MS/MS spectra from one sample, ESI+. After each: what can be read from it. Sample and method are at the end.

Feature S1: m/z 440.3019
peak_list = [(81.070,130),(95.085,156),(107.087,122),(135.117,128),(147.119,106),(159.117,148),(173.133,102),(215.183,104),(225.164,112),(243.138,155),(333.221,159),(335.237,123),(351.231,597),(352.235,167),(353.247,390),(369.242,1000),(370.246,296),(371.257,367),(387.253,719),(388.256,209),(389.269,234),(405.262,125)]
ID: Ion C24H42NO6+, likely [M+NH4]+ of C24H38O6; structure open. Likely class: Steroids and steroid derivatives. tR 228 s.
Annotated peaks: 405.262 C24H37O5+ | 387.253 C24H35O4+ | 369.242 C24H33O3+ | 351.231 C24H31O2+ | 225.164 C17H21+ | 173.133 C13H17+ | 159.117 C12H15+ | 135.117 C10H15+ | 107.087 C8H11+ | 95.085 C7H11+ | 81.070 C6H9+
Possible structures for C24H38O6 [M+NH4]+ (probability): CC(CCC(=O)O)C1CCC2C3C(=O)C(O)C4CC(O)CCC4(C)C3CC(O)C12C 0.08 | CC(CCC(=O)O)C1CCC2C3C(O)CC4CC(O)CCC4(C)C3C(O)C(=O)C12C 0.05 | none of these 0.87

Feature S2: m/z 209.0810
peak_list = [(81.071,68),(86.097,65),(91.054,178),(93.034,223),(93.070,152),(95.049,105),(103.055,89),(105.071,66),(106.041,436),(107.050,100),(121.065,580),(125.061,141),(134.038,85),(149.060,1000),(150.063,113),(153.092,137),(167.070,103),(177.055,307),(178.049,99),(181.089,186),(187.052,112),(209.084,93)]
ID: Composition C11H13O4+; not identified further. tR 226 s.
Annotated peaks: 177.055 C10H9O3+ | 167.070 C9H11O3+ | 153.092 C9H13O2+ | 149.060 C9H9O2+ | 121.065 C8H9O+ | 107.050 C7H7O+ | 105.071 C8H9+ | 103.055 C8H7+ | 95.049 C6H7O+ | 93.070 C7H9+ | 93.034 C6H5O+ | 91.054 C7H7+ | 81.071 C6H9+

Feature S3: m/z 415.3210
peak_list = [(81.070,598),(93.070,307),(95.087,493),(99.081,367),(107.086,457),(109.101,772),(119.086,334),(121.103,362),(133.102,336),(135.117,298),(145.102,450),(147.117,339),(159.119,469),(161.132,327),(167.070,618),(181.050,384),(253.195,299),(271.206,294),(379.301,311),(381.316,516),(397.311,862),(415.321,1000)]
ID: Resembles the [M+H]+ spectrum of zymosterone (CC(C)=CCCC(C)C1CCC2C3=C(CCC21C)C1(C)CCC(=O)CC1CC3, m/z 383.3308); the precursor differs by +O2. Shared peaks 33, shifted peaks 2. Ion C27H43O3+, neutral C27H42O3. Most simply two more oxygens, position undetermined. Treat the relationship as a lead only. tR 231 s.
Annotated peaks: 415.321 C27H43O3+ (precursor) | 397.311 C27H41O2+ | 271.206 C19H27O+ | 253.195 C19H25+ | 161.132 C12H17+ | 147.117 C11H15+ | 145.102 C11H13+ | 135.117 C10H15+ | 133.102 C10H13+ | 119.086 C9H11+ | 109.101 C8H13+ | 107.086 C8H11+ | 99.081 C6H11O+ | 95.087 C7H11+ | 93.070 C7H9+ | 81.070 C6H9+

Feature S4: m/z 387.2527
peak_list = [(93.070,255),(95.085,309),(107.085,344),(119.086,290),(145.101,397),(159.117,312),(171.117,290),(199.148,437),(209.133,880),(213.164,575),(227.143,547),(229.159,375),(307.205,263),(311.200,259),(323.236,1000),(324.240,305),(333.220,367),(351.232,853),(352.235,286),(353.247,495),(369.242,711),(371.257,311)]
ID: Composition C24H35O4+; not identified further. Likely class: Steroids and steroid derivatives. tR 232 s.
Annotated peaks: 369.242 C24H33O3+ | 351.232 C24H31O2+ | 333.220 C24H29O+ | 323.236 C23H31O+ | 311.200 C21H27O2+ | 307.205 C22H27O+ | 229.159 C16H21O+ | 227.143 C16H19O+ | 213.164 C16H21+ | 209.133 C16H17+ | 199.148 C15H19+ | 171.117 C13H15+ | 159.117 C12H15+ | 145.101 C11H13+ | 119.086 C9H11+ | 107.085 C8H11+ | 95.085 C7H11+ | 93.070 C7H9+

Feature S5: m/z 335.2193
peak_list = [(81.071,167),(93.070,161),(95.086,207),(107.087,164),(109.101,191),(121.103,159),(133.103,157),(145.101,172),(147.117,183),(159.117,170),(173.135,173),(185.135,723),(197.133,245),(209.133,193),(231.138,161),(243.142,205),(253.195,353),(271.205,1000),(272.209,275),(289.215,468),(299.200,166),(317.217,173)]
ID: Ion C20H31O4+, likely [M+H]+ of C20H30O4; structure open. tR 229 s.
Annotated peaks: 299.200 C20H27O2+ | 289.215 C19H29O2+ | 271.205 C19H27O+ | 253.195 C19H25+ | 231.138 C15H19O2+ | 159.117 C12H15+ | 147.117 C11H15+ | 145.101 C11H13+ | 109.101 C8H13+ | 107.087 C8H11+ | 95.086 C7H11+ | 93.070 C7H9+ | 81.071 C6H9+
Possible structures for C20H30O4 [M+H]+ (probability): Agathic acid, C=C1CCC2C(C)(C(=O)O)CCCC2(C)C1CCC(C)=CC(=O)O 0.17 | C=CC1(C)CC(O)C2(CCC3C(C)(C(=O)O)CCCC3(C)C2=O)C1 0.11 | CC1(C(=O)O)CCCC2(C)C3CCC4CC3(CCC12)CC4C(=O)O 0.07 | none of these 0.65

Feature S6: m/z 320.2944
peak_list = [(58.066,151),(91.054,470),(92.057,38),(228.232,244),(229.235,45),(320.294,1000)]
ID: Ion C21H38NO+, likely [M]+ of C21H38NO; structure open. Likely class: Benzene and substituted derivatives. tR 232 s.
Annotated peaks: 320.294 C21H38NO+ (precursor) | 228.232 C14H30NO+ | 91.054 C7H7+ | 58.066 C3H8N+
Possible structures for C21H38NO [M]+ (probability): benzyl-(12-hydroxydodecyl)-dimethylazanium, C[N+](C)(CCCCCCCCCCCCO)Cc1ccccc1 0.48 | benzyl-(2-hydroxydodecyl)-dimethylazanium, CCCCCCCCCCC(O)C[N+](C)(C)Cc1ccccc1 0.12 | benzyl-(11-hydroxydodecyl)-dimethylazanium, CC(O)CCCCCCCCCC[N+](C)(C)Cc1ccccc1 0.10 | none of these 0.30

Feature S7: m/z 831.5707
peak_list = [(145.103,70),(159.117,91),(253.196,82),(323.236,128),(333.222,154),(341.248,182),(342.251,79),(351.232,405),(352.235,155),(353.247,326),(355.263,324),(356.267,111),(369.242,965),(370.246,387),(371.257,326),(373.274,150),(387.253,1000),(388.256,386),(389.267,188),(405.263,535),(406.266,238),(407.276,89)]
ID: No confident match or formula. tR 237 s.

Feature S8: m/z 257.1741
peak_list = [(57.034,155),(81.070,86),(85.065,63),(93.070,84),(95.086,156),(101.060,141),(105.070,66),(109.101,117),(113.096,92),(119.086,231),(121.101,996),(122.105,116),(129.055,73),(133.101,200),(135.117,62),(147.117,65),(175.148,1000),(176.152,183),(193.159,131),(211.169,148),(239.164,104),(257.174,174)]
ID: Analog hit: Dodecanedioic acid | O=C(O)CCCCCCCCCCC(=O)O | [M+H]+ | delta +26.0157 | +C2H2. 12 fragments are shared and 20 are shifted. Likely C14H24O4, observed as [M+H]+. The formula is firmer than the structure. tR 229 s.
Annotated peaks: 257.174 C14H25O4+ (precursor) | 239.164 C14H23O3+ | 211.169 C13H23O2+ | 193.159 C13H21O+ | 175.148 C13H19+ | 147.117 C11H15+ | 135.117 C10H15+ | 133.101 C10H13+ | 119.086 C9H11+ | 109.101 C8H13+ | 105.070 C8H9+ | 101.060 C5H9O2+ | 95.086 C7H11+ | 93.070 C7H9+ | 85.065 C5H9O+ | 81.070 C6H9+ | 57.034 C3H5O+

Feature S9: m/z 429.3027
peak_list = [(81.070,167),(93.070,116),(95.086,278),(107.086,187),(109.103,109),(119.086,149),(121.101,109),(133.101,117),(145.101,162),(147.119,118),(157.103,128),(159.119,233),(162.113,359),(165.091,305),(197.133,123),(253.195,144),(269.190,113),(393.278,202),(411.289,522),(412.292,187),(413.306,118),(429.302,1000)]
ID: Composition C27H41O4+; not identified further. Likely class: Steroids and steroid derivatives. tR 229 s.
Annotated peaks: 429.302 C27H41O4+ (precursor) | 411.289 C27H39O3+ | 393.278 C27H37O2+ | 269.190 C19H25O+ | 253.195 C19H25+ | 197.133 C15H17+ | 165.091 C10H13O2+ | 145.101 C11H13+ | 133.101 C10H13+ | 119.086 C9H11+ | 107.086 C8H11+ | 95.086 C7H11+ | 93.070 C7H9+ | 81.070 C6H9+

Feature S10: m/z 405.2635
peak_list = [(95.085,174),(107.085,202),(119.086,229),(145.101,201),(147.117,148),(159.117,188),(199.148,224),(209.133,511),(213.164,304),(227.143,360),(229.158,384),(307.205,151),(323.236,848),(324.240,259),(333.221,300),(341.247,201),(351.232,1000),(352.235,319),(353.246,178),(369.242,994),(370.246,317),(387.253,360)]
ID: Composition C24H37O5+; not identified further. Likely class: Steroids and steroid derivatives. Possibly formed in the source. tR 231 s.
Annotated peaks: 387.253 C24H35O4+ | 369.242 C24H33O3+ | 351.232 C24H31O2+ | 341.247 C23H33O2+ | 333.221 C24H29O+ | 323.236 C23H31O+ | 307.205 C22H27O+ | 229.158 C16H21O+ | 227.143 C16H19O+ | 213.164 C16H21+ | 209.133 C16H17+ | 199.148 C15H19+ | 159.117 C12H15+ | 147.117 C11H15+ | 145.101 C11H13+ | 119.086 C9H11+ | 107.085 C8H11+ | 95.085 C7H11+

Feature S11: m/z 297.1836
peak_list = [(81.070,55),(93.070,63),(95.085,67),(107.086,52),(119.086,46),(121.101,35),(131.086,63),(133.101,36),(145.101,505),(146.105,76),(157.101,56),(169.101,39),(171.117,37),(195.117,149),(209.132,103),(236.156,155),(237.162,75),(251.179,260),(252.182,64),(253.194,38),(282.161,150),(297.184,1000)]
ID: Composition C20H25O2+; not identified further. Likely class: Prenol lipids. tR 240 s.
Annotated peaks: 297.184 C20H25O2+ (precursor) | 253.194 C19H25+ | 251.179 C19H23+ | 209.132 C16H17+ | 195.117 C15H15+ | 171.117 C13H15+ | 169.101 C13H13+ | 157.101 C12H13+ | 145.101 C11H13+ | 133.101 C10H13+ | 131.086 C10H11+ | 119.086 C9H11+ | 107.086 C8H11+ | 95.085 C7H11+ | 93.070 C7H9+ | 81.070 C6H9+

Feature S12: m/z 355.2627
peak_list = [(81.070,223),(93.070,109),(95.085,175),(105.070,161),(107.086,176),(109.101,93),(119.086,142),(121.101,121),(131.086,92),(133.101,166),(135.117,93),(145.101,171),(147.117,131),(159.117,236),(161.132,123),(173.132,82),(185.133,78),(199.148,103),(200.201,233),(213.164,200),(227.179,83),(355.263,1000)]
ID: Composition C24H35O2+; not identified further. Likely class: Steroids and steroid derivatives. tR 228 s.
Annotated peaks: 355.263 C24H35O2+ (precursor) | 227.179 C17H23+ | 213.164 C16H21+ | 199.148 C15H19+ | 185.133 C14H17+ | 173.132 C13H17+ | 161.132 C12H17+ | 159.117 C12H15+ | 147.117 C11H15+ | 145.101 C11H13+ | 135.117 C10H15+ | 133.101 C10H13+ | 131.086 C10H11+ | 119.086 C9H11+ | 109.101 C8H13+ | 107.086 C8H11+ | 105.070 C8H9+ | 95.085 C7H11+ | 93.070 C7H9+ | 81.070 C6H9+

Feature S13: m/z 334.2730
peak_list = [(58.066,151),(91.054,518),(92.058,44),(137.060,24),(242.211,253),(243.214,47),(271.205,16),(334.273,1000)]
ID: Ion C21H36NO2+, likely [M]+ of C21H36NO2; structure open. Likely class: Benzene and substituted derivatives. tR 234 s.
Annotated peaks: 334.273 C21H36NO2+ (precursor) | 242.211 C14H28NO2+ | 137.060 C8H9O2+ | 91.054 C7H7+ | 58.066 C3H8N+
Possible structures for C21H36NO2 [M]+ (probability): C[N+](C)(CCCCCCCCCCCC(=O)O)Cc1ccccc1 (in silico) 0.22 | none of these 0.78

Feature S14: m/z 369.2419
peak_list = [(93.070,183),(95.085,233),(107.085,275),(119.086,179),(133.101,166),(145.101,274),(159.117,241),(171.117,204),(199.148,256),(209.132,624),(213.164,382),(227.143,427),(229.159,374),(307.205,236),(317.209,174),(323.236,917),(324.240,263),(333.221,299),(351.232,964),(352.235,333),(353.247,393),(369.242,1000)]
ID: Composition C24H33O3+; not identified further. Likely class: Steroids and steroid derivatives. Possibly formed in the source. Co-elutes with S10, which gives this ion as a fragment: possibly formed in the source. tR 233 s.
Annotated peaks: 369.242 C24H33O3+ (precursor) | 351.232 C24H31O2+ | 333.221 C24H29O+ | 323.236 C23H31O+ | 317.209 C20H29O3+ | 307.205 C22H27O+ | 229.159 C16H21O+ | 227.143 C16H19O+ | 213.164 C16H21+ | 209.132 C16H17+ | 199.148 C15H19+ | 171.117 C13H15+ | 159.117 C12H15+ | 145.101 C11H13+ | 133.101 C10H13+ | 119.086 C9H11+ | 107.085 C8H11+ | 95.085 C7H11+ | 93.070 C7H9+

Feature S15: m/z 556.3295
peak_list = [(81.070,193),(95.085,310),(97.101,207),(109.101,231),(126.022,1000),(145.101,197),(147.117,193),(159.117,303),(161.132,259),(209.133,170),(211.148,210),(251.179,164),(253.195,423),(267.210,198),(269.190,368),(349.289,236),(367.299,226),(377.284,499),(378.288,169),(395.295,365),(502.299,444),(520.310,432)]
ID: Ion C29H50NO7S+, likely [M+H]+ of C29H49NO7S; structure open. Likely class: Steroids and steroid derivatives. tR 231 s.
Annotated peaks: 520.310 C29H46NO5S+ | 502.299 C29H44NO4S+ | 395.295 C27H39O2+ | 377.284 C27H37O+ | 367.299 C26H39O+ | 349.289 C26H37+ | 269.190 C19H25O+ | 267.210 C20H27+ | 253.195 C19H25+ | 251.179 C19H23+ | 211.148 C16H19+ | 209.133 C16H17+ | 161.132 C12H17+ | 159.117 C12H15+ | 147.117 C11H15+ | 145.101 C11H13+ | 126.022 C2H8NO3S+ | 109.101 C8H13+ | 97.101 C7H13+ | 95.085 C7H11+ | 81.070 C6H9+

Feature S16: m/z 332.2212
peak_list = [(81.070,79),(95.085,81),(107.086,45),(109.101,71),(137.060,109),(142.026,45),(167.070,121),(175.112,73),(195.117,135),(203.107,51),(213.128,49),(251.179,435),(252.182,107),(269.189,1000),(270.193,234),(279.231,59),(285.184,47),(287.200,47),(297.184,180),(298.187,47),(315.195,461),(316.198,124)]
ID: Ion C20H30NO3+, likely [M+NH4]+ of C20H26O3; structure open. tR 243 s.
Annotated peaks: 315.195 C20H27O3+ | 297.184 C20H25O2+ | 287.200 C19H27O2+ | 285.184 C19H25O2+ | 269.189 C19H25O+ | 251.179 C19H23+ | 213.128 C15H17O+ | 203.107 C13H15O2+ | 175.112 C12H15O+ | 167.070 C9H11O3+ | 137.060 C8H9O2+ | 109.101 C8H13+ | 107.086 C8H11+ | 95.085 C7H11+ | 81.070 C6H9+

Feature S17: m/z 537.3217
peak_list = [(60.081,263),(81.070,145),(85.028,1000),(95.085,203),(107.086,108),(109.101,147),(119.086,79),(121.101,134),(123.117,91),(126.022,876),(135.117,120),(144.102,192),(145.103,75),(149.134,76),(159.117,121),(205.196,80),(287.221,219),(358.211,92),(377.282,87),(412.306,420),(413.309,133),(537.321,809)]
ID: Ion C25H49N2O8S+, likely [M+H]+ of C25H48N2O8S; structure open. Likely class: Fatty Acyls. tR 228 s.
Annotated peaks: 537.321 C25H49N2O8S+ (precursor) | 412.306 C23H42NO5+ | 287.221 C16H31O4+ | 205.196 C15H25+ | 159.117 C12H15+ | 144.102 C7H14NO2+ | 135.117 C10H15+ | 126.022 C2H8NO3S+ | 123.117 C9H15+ | 119.086 C9H11+ | 109.101 C8H13+ | 107.086 C8H11+ | 95.085 C7H11+ | 85.028 C4H5O2+ | 81.070 C6H9+ | 60.081 C3H10N+
Possible structures for C25H48N2O8S [M+H]+ (probability): C[N+](C)(C)CC(CC(=O)[O-])OC(=O)CCCCCCCCCCCCCCC(=O)NCCS(=O)(=O)O (in silico) 0.21 | none of these 0.79

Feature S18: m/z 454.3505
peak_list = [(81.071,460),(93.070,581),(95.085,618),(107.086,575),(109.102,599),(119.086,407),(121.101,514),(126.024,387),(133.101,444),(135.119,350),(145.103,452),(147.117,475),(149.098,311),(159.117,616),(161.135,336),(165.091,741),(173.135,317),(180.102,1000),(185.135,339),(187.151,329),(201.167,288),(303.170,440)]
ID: Composition C26H48NO5+; not identified further. tR 241 s.
Annotated peaks: 180.102 C10H14NO2+ | 165.091 C10H13O2+ | 159.117 C12H15+ | 147.117 C11H15+ | 133.101 C10H13+ | 119.086 C9H11+ | 109.102 C8H13+ | 107.086 C8H11+ | 95.085 C7H11+ | 93.070 C7H9+ | 81.071 C6H9+

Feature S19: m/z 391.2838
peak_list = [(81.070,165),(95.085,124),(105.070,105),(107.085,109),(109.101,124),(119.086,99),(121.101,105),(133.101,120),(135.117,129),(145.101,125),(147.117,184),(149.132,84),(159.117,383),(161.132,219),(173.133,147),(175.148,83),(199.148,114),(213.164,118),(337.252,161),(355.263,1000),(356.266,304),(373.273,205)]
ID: Ion C24H39O4+, likely [M+H]+ of C24H38O4; structure open. Likely class: Steroids and steroid derivatives. tR 237 s.
Annotated peaks: 373.273 C24H37O3+ | 355.263 C24H35O2+ | 337.252 C24H33O+ | 213.164 C16H21+ | 199.148 C15H19+ | 175.148 C13H19+ | 173.133 C13H17+ | 161.132 C12H17+ | 159.117 C12H15+ | 149.132 C11H17+ | 147.117 C11H15+ | 145.101 C11H13+ | 135.117 C10H15+ | 133.101 C10H13+ | 119.086 C9H11+ | 109.101 C8H13+ | 107.085 C8H11+ | 105.070 C8H9+ | 95.085 C7H11+ | 81.070 C6H9+
Possible structures for C24H38O4 [M+H]+ (probability): 3beta,6beta-Dihydroxychol-4-en-24-oic Acid, CC(CCC(=O)O)C1CCC2C3CC(O)C4=CC(O)CCC4(C)C3CCC12C 0.06 | 3beta,7beta-Dihydroxychol-5-en-24-oic Acid, CC(CCC(=O)O)C1CCC2C3C(O)C=C4CC(O)CCC4(C)C3CCC12C 0.06 | none of these 0.88

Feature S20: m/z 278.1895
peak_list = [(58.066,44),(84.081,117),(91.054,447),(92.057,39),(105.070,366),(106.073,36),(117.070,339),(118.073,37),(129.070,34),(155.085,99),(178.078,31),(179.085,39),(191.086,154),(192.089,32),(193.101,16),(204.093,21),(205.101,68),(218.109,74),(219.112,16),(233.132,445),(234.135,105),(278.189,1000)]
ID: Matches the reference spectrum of Amitriptyline. Formula C20H23N, ion [M+H]+, structure C1Cc2ccccc2C(=CCCN(C)C)c2ccccc21. Belongs to Dibenzocycloheptenes. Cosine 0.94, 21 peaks. tR 228 s.
Annotated peaks: 278.189 C20H24N+ (precursor) | 233.132 C18H17+ | 205.101 C16H13+ | 193.101 C15H13+ | 191.086 C15H11+ | 179.085 C14H11+ | 155.085 C12H11+ | 129.070 C10H9+ | 117.070 C9H9+ | 105.070 C8H9+ | 91.054 C7H7+ benzyl/tropylium | 84.081 C5H10N+ | 58.066 C3H8N+ dimethyliminium

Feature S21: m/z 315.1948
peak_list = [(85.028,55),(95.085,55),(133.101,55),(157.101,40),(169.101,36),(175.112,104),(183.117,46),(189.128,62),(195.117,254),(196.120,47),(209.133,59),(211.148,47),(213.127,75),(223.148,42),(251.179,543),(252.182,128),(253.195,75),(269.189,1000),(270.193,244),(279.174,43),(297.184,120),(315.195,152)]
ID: Composition C20H27O3+; not identified further. Likely class: Prenol lipids. tR 243 s.
Annotated peaks: 315.195 C20H27O3+ (precursor) | 297.184 C20H25O2+ | 279.174 C20H23O+ | 269.189 C19H25O+ | 253.195 C19H25+ | 251.179 C19H23+ | 223.148 C17H19+ | 213.127 C15H17O+ | 211.148 C16H19+ | 209.133 C16H17+ | 195.117 C15H15+ | 189.128 C13H17O+ | 183.117 C14H15+ | 175.112 C12H15O+ | 157.101 C12H13+ | 133.101 C10H13+ | 95.085 C7H11+ | 85.028 C4H5O2+

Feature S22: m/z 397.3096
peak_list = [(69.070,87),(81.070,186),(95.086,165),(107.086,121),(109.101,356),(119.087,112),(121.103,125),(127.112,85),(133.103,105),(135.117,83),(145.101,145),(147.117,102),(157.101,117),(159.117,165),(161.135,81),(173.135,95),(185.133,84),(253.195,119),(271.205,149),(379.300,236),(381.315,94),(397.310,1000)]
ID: Composition C27H41O2+; not identified further. Likely class: Steroids and steroid derivatives. tR 229 s.
Annotated peaks: 397.310 C27H41O2+ (precursor) | 379.300 C27H39O+ | 271.205 C19H27O+ | 253.195 C19H25+ | 185.133 C14H17+ | 159.117 C12H15+ | 157.101 C12H13+ | 147.117 C11H15+ | 145.101 C11H13+ | 135.117 C10H15+ | 127.112 C8H15O+ | 109.101 C8H13+ | 107.086 C8H11+ | 95.086 C7H11+ | 81.070 C6H9+ | 69.070 C5H9+

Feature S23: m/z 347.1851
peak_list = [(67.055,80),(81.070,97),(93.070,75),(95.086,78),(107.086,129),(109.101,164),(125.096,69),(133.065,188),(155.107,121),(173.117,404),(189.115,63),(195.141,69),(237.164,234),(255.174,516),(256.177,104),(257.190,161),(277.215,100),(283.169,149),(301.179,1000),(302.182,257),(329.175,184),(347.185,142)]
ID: Ion C20H27O5+, likely [M+H]+ of C20H26O5; structure open. tR 234 s.
Annotated peaks: 347.185 C20H27O5+ (precursor) | 329.175 C20H25O4+ | 301.179 C19H25O3+ | 283.169 C19H23O2+ | 257.190 C18H25O+ | 255.174 C18H23O+ | 237.164 C18H21+ | 173.117 C9H17O3+ | 155.107 C9H15O2+ | 133.065 C9H9O+ | 125.096 C8H13O+ | 109.101 C8H13+ | 107.086 C8H11+ | 95.086 C7H11+ | 93.070 C7H9+ | 81.070 C6H9+ | 67.055 C5H7+

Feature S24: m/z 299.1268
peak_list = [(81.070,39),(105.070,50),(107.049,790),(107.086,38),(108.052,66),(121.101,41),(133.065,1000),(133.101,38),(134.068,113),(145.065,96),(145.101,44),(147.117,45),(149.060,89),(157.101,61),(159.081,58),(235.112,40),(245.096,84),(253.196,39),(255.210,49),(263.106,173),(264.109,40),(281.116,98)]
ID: Tentative: Enterolactone (C18H18O4, [M+H]+), O=C1OCC(Cc2cccc(O)c2)C1Cc1cccc(O)c1, or a close isomer. Compound class: Lignans, neolignans and related compounds / Furanoid lignans. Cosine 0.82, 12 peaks. tR 227 s.
Annotated peaks: 281.116 C18H17O3+ | 263.106 C18H15O2+ | 245.096 C18H13O+ | 235.112 C17H15O+ | 159.081 C11H11O+ | 149.060 C9H9O2+ | 145.065 C10H9O+ | 133.065 C9H9O+ | 107.049 C7H7O+ | 105.070 C8H9+

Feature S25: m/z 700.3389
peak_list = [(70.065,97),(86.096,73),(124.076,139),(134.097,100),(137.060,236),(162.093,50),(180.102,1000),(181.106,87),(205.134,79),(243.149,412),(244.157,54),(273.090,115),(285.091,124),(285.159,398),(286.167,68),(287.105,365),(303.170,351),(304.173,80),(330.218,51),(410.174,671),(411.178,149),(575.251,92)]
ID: Ion C35H50N5O8S+, likely [M+H]+ of C35H49N5O8S; structure open. Likely class: Tetrapyrroles and derivatives. tR 223 s.
Annotated peaks: 330.218 C19H28N3O2+ | 303.170 C17H23N2O3+ | 244.157 C13H18N5+ | 243.149 C15H19N2O+ | 205.134 C12H17N2O+ | 180.102 C10H14NO2+ | 137.060 C8H9O2+ | 134.097 C9H12N+ | 124.076 C7H10NO+ | 86.096 C5H12N+ | 70.065 C4H8N+
Possible structures for C35H49N5O8S [M+H]+ (probability): CCC1=C(C)C(Cc2[nH]c(Cc3[nH]c(CC4NC(=O)C(C)=C4CC)c(C)c3CCC(=O)O)c(CCC(=O)NCCS(=O)(=O)O)c2C)NC1=O (in silico) 0.06 | CCC1=C(C)C(Cc2[nH]c(Cc3[nH]c(CC4NC(=O)C(C)=C4CC)c(C)c3CCC(=O)NCCS(=O)(=O)O)c(CCC(=O)O)c2C)NC1=O (in silico) 0.05 | none of these 0.89

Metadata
Organism or sample type: Mus musculus
MS platform: Q-Exactive
Preparation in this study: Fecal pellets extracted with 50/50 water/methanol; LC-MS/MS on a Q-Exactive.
Treatment: room air control
Material: feces
Time: collection 3
Latitude and longitude as deposited: 32.84 N, 117.26 W
Medium: high-fat diet
Setting: On counter
Dose: 4 weeks
Genotype: LDLR knockout
Extract: 50/50 water/methanol
Cage: 11
Study: Mouse Fecal Metabolites
Repository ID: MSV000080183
